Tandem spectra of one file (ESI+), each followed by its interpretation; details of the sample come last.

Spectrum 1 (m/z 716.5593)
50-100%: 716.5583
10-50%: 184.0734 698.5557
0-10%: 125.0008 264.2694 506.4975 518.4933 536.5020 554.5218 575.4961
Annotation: Lipid: PC O-32:2 (C40H78NO7P, [M+H]+). RT 5.9 min.
Peak assignments: 184.0734 C5H15NO4P+; 264.2694 C18H34N+; 518.4933 C34H64NO2+; 536.5020 C34H66NO3+; 716.5583 precursor

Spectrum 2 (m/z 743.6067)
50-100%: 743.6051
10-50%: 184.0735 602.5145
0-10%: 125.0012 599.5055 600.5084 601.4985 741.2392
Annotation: [M+H]+ of SM 37:2;O2, C42H83N2O6P (rule-based lipid annotation). Only the total of carbons and double bonds is known. RT 6.4 min.
Peak assignments: 184.0735 C5H15NO4P+; 743.6051 precursor

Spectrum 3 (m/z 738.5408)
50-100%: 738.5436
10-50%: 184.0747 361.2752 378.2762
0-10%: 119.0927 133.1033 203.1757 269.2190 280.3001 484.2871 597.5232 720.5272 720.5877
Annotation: The ion is C42H77NO7P+. Confidence 1.00. RT 6.9 min.
Peak assignments: 184.0747 C12H10NO+; 280.3001 C19H38N+; 361.2752 C23H37O3+; 378.2762 C19H41NO4P+; 597.5232 C40H69O3+; 738.5436 precursor

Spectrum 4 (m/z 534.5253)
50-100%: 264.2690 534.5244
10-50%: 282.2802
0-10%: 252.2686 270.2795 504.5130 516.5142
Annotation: The ion is C35H68NO2+. Class: Sphingolipids. Confidence 1.00. RT 7.1 min.
Peak assignments: 252.2686 C17H34N+; 264.2690 C18H34N+; 282.2802 C18H36NO+; 504.5130 C34H66NO+; 516.5142 C35H66NO+; 534.5244 precursor

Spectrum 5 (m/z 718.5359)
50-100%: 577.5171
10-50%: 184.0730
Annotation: The ion is C39H77NO8P+. Confidence 0.98. RT 6.8 min.
Peak assignments: 184.0730 C5H15NO4P+; 577.5171 C37H69O4+

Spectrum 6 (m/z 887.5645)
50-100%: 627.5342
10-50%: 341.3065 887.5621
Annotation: C47H84O13P+; most likely C47H83O13P as [M+H]+. No structure assigned. Confidence 1.00. RT 5.9 min.
Peak assignments: 341.3065 C21H41O3+; 627.5342 C41H71O4+; 887.5621 precursor

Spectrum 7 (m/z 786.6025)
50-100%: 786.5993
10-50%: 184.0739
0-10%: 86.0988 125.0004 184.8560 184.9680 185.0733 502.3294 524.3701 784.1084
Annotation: phosphatidylcholine; PC 36:2; C44H84NO8P; [M+H]+. Only the total of carbons and double bonds is known. RT 6.8 min.
Peak assignments: 125.0004 C2H6O4P+; 184.0739 C5H15NO4P+; 524.3701 C26H55NO7P+; 786.5993 precursor

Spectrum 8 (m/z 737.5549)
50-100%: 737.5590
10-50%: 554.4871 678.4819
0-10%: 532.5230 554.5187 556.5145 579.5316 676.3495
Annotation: C40H79N2NaO6P+; most likely C40H79N2O6P as [M+Na]+. No structure assigned. Confidence 0.98. RT 5.7 min.
Peak assignments: 678.4819 C37H70NNaO6P+; 737.5590 precursor

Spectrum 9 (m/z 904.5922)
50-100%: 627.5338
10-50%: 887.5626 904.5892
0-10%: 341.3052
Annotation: C47H87NO13P+; most likely C47H83O13P as [M+NH4]+. No structure assigned. Confidence 0.99. RT 5.9 min.
Peak assignments: 341.3052 C21H41O3+; 627.5338 C41H71O4+; 887.5626 C47H84O13P+; 904.5892 precursor

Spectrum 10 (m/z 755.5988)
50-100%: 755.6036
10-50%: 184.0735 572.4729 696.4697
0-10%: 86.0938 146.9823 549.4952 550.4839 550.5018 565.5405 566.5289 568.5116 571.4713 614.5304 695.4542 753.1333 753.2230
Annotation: C43H84N2O6P+; most likely C43H83N2O6P as [M+H]+. No structure assigned. Confidence 0.95. RT 6.0 min.
Peak assignments: 184.0735 C5H15NO4P+; 755.6036 precursor

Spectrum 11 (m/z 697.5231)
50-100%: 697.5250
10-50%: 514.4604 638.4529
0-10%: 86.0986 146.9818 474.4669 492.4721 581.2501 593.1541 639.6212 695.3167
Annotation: Lipid SM 32:1;O2 (C37H75N2O6P, [M+Na]+); chains and positions are not fixed. Confidence 0.96. RT 5.1 min.
Peak assignments: 638.4529 C34H66NNaO6P+; 697.5250 precursor

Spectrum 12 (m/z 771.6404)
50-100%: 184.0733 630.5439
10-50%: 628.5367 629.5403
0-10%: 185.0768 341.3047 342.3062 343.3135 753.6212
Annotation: sphingomyelin; SM 39:2;O2; C44H87N2O6P; [M+H]+. Sum composition; the individual chains are not resolved. RT 6.9 min.
Peak assignments: 184.0733 C5H15NO4P+

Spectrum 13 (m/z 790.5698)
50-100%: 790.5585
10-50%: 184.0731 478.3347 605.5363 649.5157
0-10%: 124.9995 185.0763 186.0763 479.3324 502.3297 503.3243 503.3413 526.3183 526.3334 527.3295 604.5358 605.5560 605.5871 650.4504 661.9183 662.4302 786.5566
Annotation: Level 3: PC O-38:7 | C46H80NO7P | [M+H]+. RT 6.2 min.
Peak assignments: 124.9995 C2H6O4P+; 184.0731 C5H15NO4P+; 502.3297 C26H49NO6P+; 605.5560 C42H71NO+•; 605.5871 C40H77O3+; 662.4302 C38H63O7P+•

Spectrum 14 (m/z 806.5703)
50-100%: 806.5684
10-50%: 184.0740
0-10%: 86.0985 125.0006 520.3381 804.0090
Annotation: Fragments are those of a phosphatidylcholine. Mass fits PC 38:6, C46H80NO8P, as [M+H]+. Sum composition; the individual chains are not resolved. RT 5.8 min.
Peak assignments: 125.0006 C2H6O4P+; 184.0740 C5H15NO4P+; 806.5684 precursor

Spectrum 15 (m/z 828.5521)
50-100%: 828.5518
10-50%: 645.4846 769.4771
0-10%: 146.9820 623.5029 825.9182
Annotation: C46H80NNaO8P+; most likely C46H80NO8P as [M+Na]+. No structure assigned. Confidence 0.92. RT 6.1 min.
Peak assignments: 769.4771 C43H71NaO8P+; 828.5518 precursor

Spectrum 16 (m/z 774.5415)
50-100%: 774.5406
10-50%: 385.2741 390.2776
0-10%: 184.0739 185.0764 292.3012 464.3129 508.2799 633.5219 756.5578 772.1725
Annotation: The ion is C45H77NO7P+. Confidence 1.00. RT 6.7 min.
Peak assignments: 184.0739 C5H15NO4P+; 385.2741 C25H37O3+; 508.2799 C27H43NO6P+; 774.5406 precursor

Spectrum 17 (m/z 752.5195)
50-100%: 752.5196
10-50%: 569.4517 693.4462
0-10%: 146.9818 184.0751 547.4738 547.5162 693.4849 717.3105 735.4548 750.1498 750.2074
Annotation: C40H76NNaO8P+; most likely C40H76NO8P as [M+Na]+. No structure assigned. Class: Glycerophospholipids. Confidence 0.94. RT 5.6 min.
Peak assignments: 146.9818 C2H5NaO4P+; 184.0751 C12H10NO+; 547.4738 C35H63O4+; 693.4462 C37H67NaO8P+; 752.5196 precursor

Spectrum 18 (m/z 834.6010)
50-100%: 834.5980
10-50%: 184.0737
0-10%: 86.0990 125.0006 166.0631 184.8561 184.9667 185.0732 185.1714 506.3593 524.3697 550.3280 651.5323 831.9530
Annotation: PC 40:6, C48H84NO8P, [M+H]+; phosphatidylcholine by its class-specific fragments. Sum composition; the individual chains are not resolved. RT 6.7 min.
Peak assignments: 125.0006 C2H6O4P+; 184.0737 C5H15NO4P+; 524.3697 C26H55NO7P+; 834.5980 precursor

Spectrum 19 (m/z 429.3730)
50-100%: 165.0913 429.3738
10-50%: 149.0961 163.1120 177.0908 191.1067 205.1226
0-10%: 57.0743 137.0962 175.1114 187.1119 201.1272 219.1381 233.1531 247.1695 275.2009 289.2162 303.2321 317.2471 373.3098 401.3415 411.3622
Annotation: The ion is C29H49O2+. Confidence 0.99. RT 5.4 min.
Peak assignments: 137.0962 C9H13O+; 149.0961 C10H13O+; 163.1120 C11H15O+; 165.0913 C10H13O2+; 175.1114 C12H15O+; 177.0908 C11H13O2+; 191.1067 C12H15O2+; 201.1272 C14H17O+; 205.1226 C13H17O2+; 219.1381 C14H19O2+; 233.1531 C15H21O2+; 289.2162 C19H29O2+; 303.2321 C20H31O2+; 401.3415 C27H45O2+; 411.3622 C29H47O+; 429.3738 precursor

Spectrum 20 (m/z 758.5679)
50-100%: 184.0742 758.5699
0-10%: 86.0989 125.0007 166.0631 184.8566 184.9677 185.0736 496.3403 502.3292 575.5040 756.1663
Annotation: Level 3: PC 34:2 | C42H80NO8P | [M+H]+. Sum composition; the individual chains are not resolved. RT 6.2 min.
Peak assignments: 125.0007 C2H6O4P+; 184.0742 C5H15NO4P+; 496.3403 C24H51NO7P+; 758.5699 precursor

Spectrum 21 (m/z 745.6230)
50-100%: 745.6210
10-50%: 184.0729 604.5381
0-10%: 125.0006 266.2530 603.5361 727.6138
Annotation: Level 3: SM 37:1;O2 | C42H85N2O6P | [M+H]+. Sum composition; the individual chains are not resolved. RT 6.8 min.
Peak assignments: 125.0006 C2H6O4P+; 184.0729 C5H15NO4P+; 745.6210 precursor

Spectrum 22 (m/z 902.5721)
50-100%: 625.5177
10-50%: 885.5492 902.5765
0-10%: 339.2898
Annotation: C47H85NO13P+; most likely C47H81O13P as [M+NH4]+. No structure assigned. Class: Glycerophospholipids. Confidence 1.00. RT 5.4 min.
Peak assignments: 339.2898 C21H39O3+; 885.5492 C47H82O13P+; 902.5765 precursor

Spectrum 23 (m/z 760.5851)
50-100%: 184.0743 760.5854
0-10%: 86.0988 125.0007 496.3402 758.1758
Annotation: Level 3: PC 34:1 | C42H82NO8P | [M+H]+. RT 6.7 min.
Peak assignments: 125.0007 C2H6O4P+; 184.0743 C5H15NO4P+; 760.5854 precursor

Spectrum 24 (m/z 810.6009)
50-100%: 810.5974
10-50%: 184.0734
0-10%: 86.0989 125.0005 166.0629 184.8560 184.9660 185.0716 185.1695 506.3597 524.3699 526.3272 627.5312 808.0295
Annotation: Lipid: PC 38:4 (C46H84NO8P, [M+H]+). RT 6.8 min.
Peak assignments: 125.0005 C2H6O4P+; 184.0734 C5H15NO4P+; 524.3699 C26H55NO7P+; 526.3272 C28H49NO6P+; 810.5974 precursor

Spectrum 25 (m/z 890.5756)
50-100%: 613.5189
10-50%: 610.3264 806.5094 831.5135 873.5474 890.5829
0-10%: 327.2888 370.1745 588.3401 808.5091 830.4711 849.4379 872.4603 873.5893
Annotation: Lipid: PI 37:4 (C46H81O13P, [M+NH4]+). Sum composition; the individual chains are not resolved. RT 5.6 min.
Peak assignments: 327.2888 C20H39O3+; 613.5189 C40H69O4+; 806.5094 C45H75O10P+•; 873.5474 C46H82O13P+; 890.5829 precursor

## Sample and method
Species named by the depositors: Homo sapiens/Rattus norvegicus
Method: QTOF positive mode
Study: Metabolomics Workbench ST000661 - GNPS - CHOICE clinical weight loss study
